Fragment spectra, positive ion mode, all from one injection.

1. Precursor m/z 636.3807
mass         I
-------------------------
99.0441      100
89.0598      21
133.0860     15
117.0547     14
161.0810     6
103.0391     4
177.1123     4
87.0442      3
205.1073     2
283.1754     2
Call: C27H58NO15+; most likely C27H54O15 as [M+NH4]+. No structure assigned. Class: Carboxylic acids and derivatives. (p = 0.99). Retention time: 289 s.
Fragment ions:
- 89.0598: C4H9O2+
- 99.0441: C5H7O2+
- 103.0391: C4H7O3+
- 117.0547: C5H9O3+
- 133.0860: C6H13O3+
- 161.0810: C7H13O4+
Structure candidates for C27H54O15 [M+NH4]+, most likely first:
- O=C(O)CCOCCOCCOCCOCCOCCOCCOCCOCCOCCOCCOCCOCCO: 0.30
- O=C(CCOCCOCCOCCOCCOCCOCCO)OCCOCCOCCOCCOCCOCCO (in silico): 0.04
- O=C(CCOCCOCCOCCOCCOCCOCCOCCOCCOCCOCCOCCO)OCCO (in silico): 0.03
- something else: 0.63

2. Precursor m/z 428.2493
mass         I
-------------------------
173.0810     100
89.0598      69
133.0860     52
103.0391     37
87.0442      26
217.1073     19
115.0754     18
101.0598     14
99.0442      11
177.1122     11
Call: C18H38NO10+; most likely C18H34O10 as [M+NH4]+. No structure assigned. (p = 0.99). Retention time: 292 s.
Fragment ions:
- 87.0442: C4H7O2+
- 89.0598: C4H9O2+
- 99.0442: C5H7O2+
- 101.0598: C5H9O2+
- 103.0391: C4H7O3+
- 115.0754: C6H11O2+
- 133.0860: C6H13O3+
- 173.0810: C8H13O4+
- 177.1122: C8H17O4+
- 217.1073: C10H17O5+

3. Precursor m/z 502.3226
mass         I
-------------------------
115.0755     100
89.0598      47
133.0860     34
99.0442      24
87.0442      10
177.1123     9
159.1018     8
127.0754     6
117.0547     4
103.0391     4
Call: C22H48NO11+; most likely C22H44O11 as [M+NH4]+. No structure assigned. Class: Organooxygen compounds. (p = 0.96). Retention time: 298 s.
Fragment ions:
- 87.0442: C4H7O2+
- 89.0598: C4H9O2+
- 99.0442: C5H7O2+
- 103.0391: C4H7O3+
- 115.0755: C6H11O2+
- 117.0547: C5H9O3+
- 127.0754: C7H11O2+
- 133.0860: C6H13O3+
- 159.1018: C8H15O3+
- 177.1123: C8H17O4+

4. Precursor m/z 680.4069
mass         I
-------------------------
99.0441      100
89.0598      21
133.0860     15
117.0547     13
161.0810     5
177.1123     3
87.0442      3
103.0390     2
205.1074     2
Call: C29H62NO16+; most likely C29H58O16 as [M+NH4]+. No structure assigned. Class: Carboxylic acids and derivatives. (p = 0.91). Retention time: 299 s.
Fragment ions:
- 89.0598: C4H9O2+
- 99.0441: C5H7O2+
- 117.0547: C5H9O3+
- 133.0860: C6H13O3+
- 161.0810: C7H13O4+
Structure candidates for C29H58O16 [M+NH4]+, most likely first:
- O=C(O)CCOCCOCCOCCOCCOCCOCCOCCOCCOCCOCCOCCOCCOCCO: 0.23
- O=C(CCOCCOCCOCCOCCOCCOCCOCCO)OCCOCCOCCOCCOCCOCCO (in silico): 0.04
- COC(=O)COCCOCCOCCOCCOCCOCCOCCOCCOCCOCCOCCOCCOCCO: 0.04
- O=C(CCOCCOCCOCCOCCOCCOCCOCCOCCOCCOCCOCCOCCO)OCCO (in silico): 0.03
- something else: 0.66

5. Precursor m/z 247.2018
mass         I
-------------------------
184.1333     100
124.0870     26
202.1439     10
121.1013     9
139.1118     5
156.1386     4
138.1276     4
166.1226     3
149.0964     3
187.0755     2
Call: Ion formula C12H27N2O3+; adduct and structure open. (p = 0.98). Retention time: 302 s.
Fragment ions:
- 121.1013: C9H13+
- 139.1118: C9H15O+
- 184.1333: C10H18NO2+
- 202.1439: C10H20NO3+

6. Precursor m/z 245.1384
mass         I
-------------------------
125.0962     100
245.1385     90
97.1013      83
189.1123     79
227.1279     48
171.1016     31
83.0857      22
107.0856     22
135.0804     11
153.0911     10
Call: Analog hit: Diethyl 2-methyl-3-oxosuccinate | CCOC(=O)C(=O)C(C)C(=O)OCC | [M+H]+ | delta +42.0470 | +C3H6. Formula C12H20O5, [M+H]+. The formula is firmer than the structure. Retention time: 303 s.
Fragment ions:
- 83.0857: C6H11+
- 97.1013: C7H13+
- 107.0856: C8H11+
- 125.0962: C8H13O+
- 135.0804: C9H11O+
- 153.0911: C9H13O2+
- 171.1016: C9H15O3+
- 189.1123: C9H17O4+
- 245.1385: C12H21O5+ (precursor)

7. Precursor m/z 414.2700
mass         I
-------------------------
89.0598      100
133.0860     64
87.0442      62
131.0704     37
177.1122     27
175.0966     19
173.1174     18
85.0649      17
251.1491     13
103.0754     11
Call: C18H40NO9+; most likely C18H36O9 as [M+NH4]+. No structure assigned. (p = 0.97). Retention time: 304 s.
Fragment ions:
- 85.0649: C5H9O+
- 87.0442: C4H7O2+
- 89.0598: C4H9O2+
- 103.0754: C5H11O2+
- 131.0704: C6H11O3+
- 133.0860: C6H13O3+
- 173.1174: C9H17O3+
- 175.0966: C8H15O4+
- 177.1122: C8H17O4+
- 251.1491: C11H23O6+

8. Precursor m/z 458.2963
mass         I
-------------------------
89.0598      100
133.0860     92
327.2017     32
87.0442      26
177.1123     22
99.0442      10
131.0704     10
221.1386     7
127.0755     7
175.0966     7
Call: C20H44NO10+; most likely C20H40O10 as [M+NH4]+. No structure assigned. (p = 0.95). Retention time: 305 s.
Fragment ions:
- 87.0442: C4H7O2+
- 89.0598: C4H9O2+
- 99.0442: C5H7O2+
- 127.0755: C7H11O2+
- 131.0704: C6H11O3+
- 133.0860: C6H13O3+
- 175.0966: C8H15O4+
- 177.1123: C8H17O4+
- 221.1386: C10H21O5+
- 327.2017: C14H31O8+

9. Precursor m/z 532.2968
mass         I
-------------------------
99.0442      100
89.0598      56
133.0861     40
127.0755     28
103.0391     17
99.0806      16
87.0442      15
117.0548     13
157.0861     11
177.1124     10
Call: C22H46NO13+; most likely C22H42O13 as [M+NH4]+. No structure assigned. Class: Carboxylic acids and derivatives. (p = 0.91). Retention time: 305 s.
Fragment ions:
- 87.0442: C4H7O2+
- 89.0598: C4H9O2+
- 99.0442: C5H7O2+
- 99.0806: C6H11O+
- 103.0391: C4H7O3+
- 117.0548: C5H9O3+
- 127.0755: C7H11O2+
- 133.0861: C6H13O3+
- 157.0861: C8H13O3+
- 177.1124: C8H17O4+
Structure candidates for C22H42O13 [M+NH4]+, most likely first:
- O=C(O)CCOCCOCCOCCOCCOCCOCCOCCOCCOCCC(=O)O: 0.38
- something else: 0.62

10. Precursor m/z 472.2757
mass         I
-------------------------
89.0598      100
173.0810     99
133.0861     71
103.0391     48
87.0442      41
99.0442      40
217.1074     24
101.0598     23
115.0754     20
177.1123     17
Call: C20H42NO11+; most likely C20H38O11 as [M+NH4]+. No structure assigned. (p = 0.99). Retention time: 306 s.
Fragment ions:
- 87.0442: C4H7O2+
- 89.0598: C4H9O2+
- 99.0442: C5H7O2+
- 101.0598: C5H9O2+
- 103.0391: C4H7O3+
- 115.0754: C6H11O2+
- 133.0861: C6H13O3+
- 173.0810: C8H13O4+
- 177.1123: C8H17O4+
- 217.1074: C10H17O5+

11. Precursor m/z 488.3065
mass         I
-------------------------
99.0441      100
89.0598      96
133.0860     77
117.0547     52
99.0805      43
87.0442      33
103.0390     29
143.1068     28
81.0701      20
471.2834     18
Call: C21H46NO11+; most likely C21H42O11 as [M+NH4]+. No structure assigned. (p = 0.97). Retention time: 306 s.
Fragment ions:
- 81.0701: C6H9+
- 87.0442: C4H7O2+
- 89.0598: C4H9O2+
- 99.0441: C5H7O2+
- 99.0805: C6H11O+
- 103.0390: C4H7O3+
- 117.0547: C5H9O3+
- 133.0860: C6H13O3+
- 143.1068: C8H15O2+

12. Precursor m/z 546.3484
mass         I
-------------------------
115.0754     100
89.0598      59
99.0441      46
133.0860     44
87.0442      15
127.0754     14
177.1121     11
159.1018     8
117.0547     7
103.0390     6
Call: C24H52NO12+; most likely C24H48O12 as [M+NH4]+. No structure assigned. (p = 0.97). Retention time: 309 s.
Fragment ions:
- 87.0442: C4H7O2+
- 89.0598: C4H9O2+
- 99.0441: C5H7O2+
- 103.0390: C4H7O3+
- 115.0754: C6H11O2+
- 117.0547: C5H9O3+
- 127.0754: C7H11O2+
- 133.0860: C6H13O3+
- 159.1018: C8H15O3+
- 177.1121: C8H17O4+
Structure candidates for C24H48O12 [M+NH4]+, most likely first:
- C=COCCOCCOCCOCCOCCOCCOCCOCCOCCOCCOCCO: 0.10
- something else: 0.90

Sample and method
Source given for the study: environmental samples
Mass spectrometer: Q Exactive
Study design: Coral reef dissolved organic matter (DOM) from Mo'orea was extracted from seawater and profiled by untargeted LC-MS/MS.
This injection: setting: coral reef, Mo'orea; material: seawater DOM (PPL extract); method: Q Exactive LC-MS/MS, PPL extract
Title: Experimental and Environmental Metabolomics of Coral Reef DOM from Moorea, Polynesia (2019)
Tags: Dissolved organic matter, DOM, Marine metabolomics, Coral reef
